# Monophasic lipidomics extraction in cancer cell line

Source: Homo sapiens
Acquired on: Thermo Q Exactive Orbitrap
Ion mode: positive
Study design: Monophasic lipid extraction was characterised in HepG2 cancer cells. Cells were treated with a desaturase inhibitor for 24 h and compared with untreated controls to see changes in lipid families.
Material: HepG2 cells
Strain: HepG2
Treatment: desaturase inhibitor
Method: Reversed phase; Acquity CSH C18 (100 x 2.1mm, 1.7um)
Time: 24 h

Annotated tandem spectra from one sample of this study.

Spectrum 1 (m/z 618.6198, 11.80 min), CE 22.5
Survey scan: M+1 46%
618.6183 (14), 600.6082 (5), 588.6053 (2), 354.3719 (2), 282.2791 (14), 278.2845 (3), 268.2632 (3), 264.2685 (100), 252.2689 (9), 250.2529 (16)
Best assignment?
Composition C41H80NO2+; not identified further. Likely class: Sphingolipids.
Peak formulas, by exact mass: 250.2529 C17H32N+ | 252.2689 C17H34N+ | 264.2685 C18H34N+ | 282.2791 C18H36NO+ | 600.6082 C41H78NO+ loss of H2O | 618.6183 C41H80NO2+ (precursor)

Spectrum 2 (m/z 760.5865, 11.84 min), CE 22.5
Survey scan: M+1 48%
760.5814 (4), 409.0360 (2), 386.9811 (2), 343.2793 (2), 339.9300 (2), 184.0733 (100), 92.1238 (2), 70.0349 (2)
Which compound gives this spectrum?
Fragments are those of a phosphatidylcholine. Mass fits PC 34:1, C42H82NO8P, as [M+H]+. Only the total of carbons and double bonds is known.
Peak formulas, by exact mass: 184.0733 C5H15NO4P+ | 760.5814 C42H83NO8P+ (precursor)

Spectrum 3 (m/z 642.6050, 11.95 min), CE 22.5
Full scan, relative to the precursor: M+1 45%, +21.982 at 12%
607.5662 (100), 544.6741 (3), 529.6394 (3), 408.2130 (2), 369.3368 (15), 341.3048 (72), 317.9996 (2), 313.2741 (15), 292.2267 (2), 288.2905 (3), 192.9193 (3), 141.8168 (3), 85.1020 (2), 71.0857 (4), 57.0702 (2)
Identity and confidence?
diacylglycerol; DG 18:0_18:0; C39H76O5; [M+NH4]+.
Peak formulas, by exact mass: 71.0857 C5H11+ | 313.2741 C19H37O3+ | 341.3048 C21H41O3+ | 369.3368 C23H45O3+ | 607.5662 C39H75O4+ loss of H2O + NH3

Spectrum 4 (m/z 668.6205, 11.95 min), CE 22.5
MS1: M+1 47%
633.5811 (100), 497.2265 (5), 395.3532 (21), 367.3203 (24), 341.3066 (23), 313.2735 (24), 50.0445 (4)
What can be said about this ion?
Fragments are those of a diacylglycerol. Mass fits DG 38:1, C41H78O5, as [M+NH4]+.
Peak formulas, by exact mass: 313.2735 C19H37O3+ | 341.3066 C21H41O3+ | 367.3203 C23H43O3+ | 395.3532 C25H47O3+ | 633.5811 C41H77O4+ loss of H2O + NH3

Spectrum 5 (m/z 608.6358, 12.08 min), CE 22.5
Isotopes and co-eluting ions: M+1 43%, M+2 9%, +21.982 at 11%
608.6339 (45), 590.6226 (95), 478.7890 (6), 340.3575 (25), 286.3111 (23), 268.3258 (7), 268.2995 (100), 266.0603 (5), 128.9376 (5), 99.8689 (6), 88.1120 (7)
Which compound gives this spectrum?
Likely formula C40H81NO2 ([M+H]+, ion C40H82NO2+). Likely class: Fatty Acyls.
Chance of each structure for C40H81NO2 [M+H]+: 30% N-[(2S,3R)-3-hydroxyoctadecan-2-yl]docosanamide, CCCCCCCCCCCCCCCCCCCCCC(=O)NC(C)C(O)CCCCCCCCCCCCCCC | 5% CCCCCCCCCCCCCCCCCCCCCC(=O)NC(CO)CCCCCCCCCCCCCCCC (in silico) | 65% not listed
Peak formulas, by exact mass: 88.1120 C5H14N+ | 268.2995 C18H38N+ | 286.3111 C18H40NO+ | 340.3575 C22H46NO+ | 590.6226 C40H80NO+ loss of H2O | 608.6339 C40H82NO2+ (precursor)

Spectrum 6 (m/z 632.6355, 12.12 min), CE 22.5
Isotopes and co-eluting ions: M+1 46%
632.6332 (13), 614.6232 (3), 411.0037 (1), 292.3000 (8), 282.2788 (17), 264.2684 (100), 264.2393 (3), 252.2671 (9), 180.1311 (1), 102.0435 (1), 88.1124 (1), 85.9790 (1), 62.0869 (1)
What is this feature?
Composition C42H82NO2+; not identified further. Likely class: Sphingolipids.
Peak formulas, by exact mass: 252.2671 C17H34N+ | 264.2684 C18H34N+ | 282.2788 C18H36NO+ | 292.3000 C20H38N+ | 632.6332 C42H82NO2+ (precursor)

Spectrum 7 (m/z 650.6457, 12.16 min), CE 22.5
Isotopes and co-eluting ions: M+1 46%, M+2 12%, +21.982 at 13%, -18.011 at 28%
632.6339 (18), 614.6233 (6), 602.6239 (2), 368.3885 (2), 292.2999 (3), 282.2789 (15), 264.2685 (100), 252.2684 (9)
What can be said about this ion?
[M+H]+ of Cer 18:1;O2/24:0, C42H83NO3 (rule-based lipid annotation). Double-bond positions are not determined.
Peak formulas, by exact mass: 252.2684 C17H34N+ | 264.2685 C18H34N+ | 282.2789 C18H36NO+ | 614.6233 C42H80NO+ loss of 2 H2O | 632.6339 C42H82NO2+ loss of H2O

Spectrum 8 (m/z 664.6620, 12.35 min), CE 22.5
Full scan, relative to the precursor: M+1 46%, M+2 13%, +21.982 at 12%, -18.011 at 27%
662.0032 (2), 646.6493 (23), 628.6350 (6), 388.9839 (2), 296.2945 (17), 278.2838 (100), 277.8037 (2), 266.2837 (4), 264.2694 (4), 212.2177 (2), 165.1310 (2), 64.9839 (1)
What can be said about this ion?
Likely formula C43H85NO3 ([M+H]+, ion C43H86NO3+). Likely class: Sphingolipids.
Peak formulas, by exact mass: 278.2838 C19H36N+ | 296.2945 C19H38NO+ | 646.6493 C43H84NO2+ loss of H2O

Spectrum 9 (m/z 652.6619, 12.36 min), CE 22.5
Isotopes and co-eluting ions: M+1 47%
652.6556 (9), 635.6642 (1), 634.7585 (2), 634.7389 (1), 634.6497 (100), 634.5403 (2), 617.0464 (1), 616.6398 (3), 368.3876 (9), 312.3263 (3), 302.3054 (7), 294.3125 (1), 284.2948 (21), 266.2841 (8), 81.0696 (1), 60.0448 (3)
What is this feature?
C42H85NO3, seen as [M+H]+: Cer 42:0;O2. (ceramide).
Peak formulas, by exact mass: 266.2841 C18H36N+ | 284.2948 C18H38NO+ | 302.3054 C18H40NO2+ | 312.3263 C20H42NO+ | 368.3876 C24H50NO+ | 616.6398 C42H82NO+ loss of 2 H2O | 634.6497 C42H84NO2+ loss of H2O | 652.6556 C42H86NO3+ (precursor)

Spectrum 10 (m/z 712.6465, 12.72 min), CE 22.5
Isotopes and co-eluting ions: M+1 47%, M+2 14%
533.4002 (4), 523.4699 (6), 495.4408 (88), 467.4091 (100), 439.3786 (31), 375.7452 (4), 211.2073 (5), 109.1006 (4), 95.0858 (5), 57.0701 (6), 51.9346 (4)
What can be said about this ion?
Level 3: TG 40:0 | C43H82O6 | [M+NH4]+.
Peak formulas, by exact mass: 57.0701 C4H9+ | 95.0858 C7H11+ | 109.1006 C8H13+ | 439.3786 C27H51O4+ | 467.4091 C29H55O4+ | 495.4408 C31H59O4+ | 523.4699 C33H63O4+

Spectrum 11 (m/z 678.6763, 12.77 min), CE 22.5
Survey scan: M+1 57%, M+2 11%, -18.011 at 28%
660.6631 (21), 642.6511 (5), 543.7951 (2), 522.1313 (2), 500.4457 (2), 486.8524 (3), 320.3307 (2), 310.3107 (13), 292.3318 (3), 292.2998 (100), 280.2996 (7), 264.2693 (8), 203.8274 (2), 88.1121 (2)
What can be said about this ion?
Likely formula C44H87NO3 ([M+H]+, ion C44H88NO3+). Likely class: Sphingolipids.
Peak formulas, by exact mass: 264.2693 C18H34N+ | 280.2996 C19H38N+ | 292.2998 C20H38N+ | 310.3107 C20H40NO+ | 642.6511 C44H84NO+ loss of 2 H2O | 660.6631 C44H86NO2+ loss of H2O

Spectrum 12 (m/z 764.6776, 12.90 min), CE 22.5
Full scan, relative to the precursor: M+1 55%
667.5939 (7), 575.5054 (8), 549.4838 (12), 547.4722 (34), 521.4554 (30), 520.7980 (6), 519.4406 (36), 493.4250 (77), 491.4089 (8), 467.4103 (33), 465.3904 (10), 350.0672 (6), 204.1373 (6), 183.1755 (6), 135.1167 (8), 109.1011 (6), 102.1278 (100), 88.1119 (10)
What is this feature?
Composition C47H90NO6+; not identified further. Likely class: Glycerolipids.
Peak formulas, by exact mass: 109.1011 C8H13+ | 135.1167 C10H15+ | 204.1373 C13H18NO+ | 467.4103 C29H55O4+ | 491.4089 C31H55O4+ | 493.4250 C31H57O4+ | 519.4406 C33H59O4+ | 521.4554 C33H61O4+ | 547.4722 C35H63O4+ | 575.5054 C37H67O4+

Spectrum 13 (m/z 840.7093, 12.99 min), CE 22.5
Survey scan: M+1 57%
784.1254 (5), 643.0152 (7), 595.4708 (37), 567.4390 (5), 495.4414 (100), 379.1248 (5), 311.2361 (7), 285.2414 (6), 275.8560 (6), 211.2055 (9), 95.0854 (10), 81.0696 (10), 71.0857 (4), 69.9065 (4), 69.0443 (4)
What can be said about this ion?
Lipid: TG 50:6 (C53H90O6, [M+NH4]+). Sum composition; the individual chains are not resolved.
Peak formulas, by exact mass: 71.0857 C5H11+ | 81.0696 C6H9+ | 95.0854 C7H11+ | 211.2055 C14H27O+ | 285.2414 C17H33O3+ | 311.2361 C22H31O+ | 495.4414 C31H59O4+ | 567.4390 C37H59O4+ | 595.4708 C39H63O4+

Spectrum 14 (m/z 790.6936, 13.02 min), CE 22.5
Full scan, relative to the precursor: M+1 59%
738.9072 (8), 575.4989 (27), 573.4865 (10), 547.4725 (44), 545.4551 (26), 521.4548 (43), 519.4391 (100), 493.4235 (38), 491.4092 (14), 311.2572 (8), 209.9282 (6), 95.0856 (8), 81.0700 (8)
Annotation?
Level 3: TG 46:3 | C49H88O6 | [M+NH4]+.
Peak formulas, by exact mass: 81.0700 C6H9+ | 95.0856 C7H11+ | 311.2572 C19H35O3+ | 491.4092 C31H55O4+ | 493.4235 C31H57O4+ | 519.4391 C33H59O4+ | 521.4548 C33H61O4+ | 545.4551 C35H61O4+ | 547.4725 C35H63O4+ | 573.4865 C37H65O4+

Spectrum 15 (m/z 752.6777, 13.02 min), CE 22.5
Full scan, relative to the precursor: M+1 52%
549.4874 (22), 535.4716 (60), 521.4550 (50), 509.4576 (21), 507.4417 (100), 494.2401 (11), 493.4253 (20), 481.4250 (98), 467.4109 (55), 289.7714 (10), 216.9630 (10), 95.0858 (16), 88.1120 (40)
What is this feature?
Composition C46H90NO6+; not identified further. Likely class: Glycerolipids.
Peak formulas, by exact mass: 95.0858 C7H11+ | 467.4109 C29H55O4+ | 481.4250 C30H57O4+ | 493.4253 C31H57O4+ | 507.4417 C32H59O4+ | 509.4576 C32H61O4+ | 521.4550 C33H61O4+ | 535.4716 C34H63O4+ | 549.4874 C35H65O4+

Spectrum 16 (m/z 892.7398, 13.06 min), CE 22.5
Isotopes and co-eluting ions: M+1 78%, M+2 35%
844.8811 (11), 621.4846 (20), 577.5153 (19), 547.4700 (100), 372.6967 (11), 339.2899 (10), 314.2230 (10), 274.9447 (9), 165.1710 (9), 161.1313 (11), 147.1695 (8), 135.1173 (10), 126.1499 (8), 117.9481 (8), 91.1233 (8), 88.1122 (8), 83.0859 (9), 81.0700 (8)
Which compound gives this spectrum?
[M+NH4]+ of TG 54:8, C57H94O6 (rule-based lipid annotation).
Peak formulas, by exact mass: 81.0700 C6H9+ | 83.0859 C6H11+ | 88.1122 C5H14N+ | 135.1173 C10H15+ | 339.2899 C21H39O3+ | 547.4700 C35H63O4+ | 621.4846 C41H65O4+

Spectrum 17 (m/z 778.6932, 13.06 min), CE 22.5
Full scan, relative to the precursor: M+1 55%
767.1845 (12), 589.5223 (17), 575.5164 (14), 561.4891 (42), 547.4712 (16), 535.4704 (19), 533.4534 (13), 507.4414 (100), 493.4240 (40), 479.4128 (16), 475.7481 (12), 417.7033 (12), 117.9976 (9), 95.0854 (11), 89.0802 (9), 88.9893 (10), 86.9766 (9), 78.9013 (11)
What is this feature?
triacylglycerol; TG 45:2; C48H88O6; [M+NH4]+. Only the total of carbons and double bonds is known.
Peak formulas, by exact mass: 95.0854 C7H11+ | 493.4240 C31H57O4+ | 507.4414 C32H59O4+ | 533.4534 C34H61O4+ | 535.4704 C34H63O4+ | 547.4712 C35H63O4+ | 561.4891 C36H65O4+ | 589.5223 C38H69O4+

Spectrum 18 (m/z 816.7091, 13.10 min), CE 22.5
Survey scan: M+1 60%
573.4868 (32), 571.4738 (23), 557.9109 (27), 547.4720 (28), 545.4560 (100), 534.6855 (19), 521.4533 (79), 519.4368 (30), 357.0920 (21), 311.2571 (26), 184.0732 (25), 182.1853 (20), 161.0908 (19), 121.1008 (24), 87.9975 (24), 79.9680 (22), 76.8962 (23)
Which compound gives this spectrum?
Level 3: TG 48:4 | C51H90O6 | [M+NH4]+.
Peak formulas, by exact mass: 121.1008 C9H13+ | 311.2571 C19H35O3+ | 521.4533 C33H61O4+ | 545.4560 C35H61O4+ | 547.4720 C35H63O4+ | 571.4738 C37H63O4+ | 573.4868 C37H65O4+

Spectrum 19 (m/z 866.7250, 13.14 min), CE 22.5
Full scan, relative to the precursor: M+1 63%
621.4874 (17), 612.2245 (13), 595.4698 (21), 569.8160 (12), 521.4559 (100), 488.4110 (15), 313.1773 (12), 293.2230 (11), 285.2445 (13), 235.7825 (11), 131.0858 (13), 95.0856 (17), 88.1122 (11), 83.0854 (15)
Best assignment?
Composition C55H96NO6+; not identified further. Likely class: Glycerolipids.
Peak formulas, by exact mass: 83.0854 C6H11+ | 95.0856 C7H11+ | 131.0858 C10H11+ | 285.2445 C20H31N+• | 488.4110 C31H54NO3+ | 521.4559 C33H61O4+ | 595.4698 C39H63O4+ | 621.4874 C41H65O4+

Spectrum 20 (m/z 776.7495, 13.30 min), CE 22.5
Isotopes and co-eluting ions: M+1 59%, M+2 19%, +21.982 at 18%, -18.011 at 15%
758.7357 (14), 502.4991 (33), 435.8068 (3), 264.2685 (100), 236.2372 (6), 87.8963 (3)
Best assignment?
Likely formula C50H97NO4 ([M+H]+, ion C50H98NO4+). Likely class: Fatty Acyls.
Chance of each structure for C50H97NO4 [M+H]+: 46% CCCCCCCCCCCCCC=CC(O)C(COC(=O)CCCCCCCCCCCCCCC)NC(=O)CCCCCCCCCCCCCCC | 4% CCCCCCCCCCCCCC=CC(O)C(CO)N(C(=O)CCCCCCCCCCCCCCC)C(=O)CCCCCCCCCCCCCCC | 50% not listed
Peak formulas, by exact mass: 236.2372 C16H30N+ | 264.2685 C18H34N+ | 502.4991 C34H64NO+ | 758.7357 C50H96NO3+ loss of H2O

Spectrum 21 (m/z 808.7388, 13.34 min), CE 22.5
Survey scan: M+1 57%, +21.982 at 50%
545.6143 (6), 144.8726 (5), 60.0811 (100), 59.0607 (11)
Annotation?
Composition C50H98NO6+; not identified further.
Peak formulas, by exact mass: 60.0811 C3H10N+

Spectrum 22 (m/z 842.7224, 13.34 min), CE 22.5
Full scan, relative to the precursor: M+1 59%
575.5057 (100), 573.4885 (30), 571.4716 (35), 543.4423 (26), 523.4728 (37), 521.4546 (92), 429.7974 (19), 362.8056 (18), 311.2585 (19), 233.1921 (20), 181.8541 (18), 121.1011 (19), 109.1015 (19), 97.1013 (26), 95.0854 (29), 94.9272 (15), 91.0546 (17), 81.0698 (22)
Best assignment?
triacylglycerol; TG 50:5; C53H92O6; [M+NH4]+.
Peak formulas, by exact mass: 81.0698 C6H9+ | 91.0546 C7H7+ | 95.0854 C7H11+ | 97.1013 C7H13+ | 109.1015 C8H13+ | 121.1011 C9H13+ | 311.2585 C19H35O3+ | 521.4546 C33H61O4+ | 523.4728 C33H63O4+ | 543.4423 C35H59O4+ | 571.4716 C37H63O4+ | 573.4885 C37H65O4+ | 575.5057 C37H67O4+
